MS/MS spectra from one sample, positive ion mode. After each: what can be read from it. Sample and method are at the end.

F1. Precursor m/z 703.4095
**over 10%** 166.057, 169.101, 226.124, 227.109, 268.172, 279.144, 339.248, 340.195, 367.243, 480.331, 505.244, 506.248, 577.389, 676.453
C46H53F2N2O2+ fits the precursor and fragments; [M+H]+ of C46H52F2N2O2. Structure not assigned. Observed at 3.9 min.

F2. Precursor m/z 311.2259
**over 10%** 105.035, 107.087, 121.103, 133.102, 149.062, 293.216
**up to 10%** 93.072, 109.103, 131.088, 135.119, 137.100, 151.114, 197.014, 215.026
The ion is C18H31O4+. Observed at 4.9 min.

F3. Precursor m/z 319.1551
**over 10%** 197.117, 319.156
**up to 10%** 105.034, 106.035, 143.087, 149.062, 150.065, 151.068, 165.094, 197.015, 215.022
Ion C16H24NaO5+, likely [M+Na]+ of C16H24O5; structure open. Class: Benzene and substituted derivatives. Observed at 5.1 min.
Candidates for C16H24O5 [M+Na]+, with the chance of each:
0.13 2-[2-(2-propoxyethoxy)ethoxy]ethyl benzoate, CCCOCCOCCOCCOC(=O)c1ccccc1 (in silico)
0.08 2-[2-(2-hydroxypropoxy)propoxy]propyl benzoate, CC(O)COC(C)COC(C)COC(=O)c1ccccc1
0.06 CC(CO)OCC(C)OCC(C)OC(=O)c1ccccc1
0.05 2-[2-(2-propan-2-yloxyethoxy)ethoxy]ethyl benzoate, CC(C)OCCOCCOCCOC(=O)c1ccccc1
0.68 other

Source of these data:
Organism or sample type: Homo sapiens
Instrument: maXis
Preparation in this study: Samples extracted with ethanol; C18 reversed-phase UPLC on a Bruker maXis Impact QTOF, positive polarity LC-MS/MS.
Method: C18 RP-UPLC maXis Impact positive mode
Material: oral cavity swab
Clinical group: healthy late preterm infant
Accession: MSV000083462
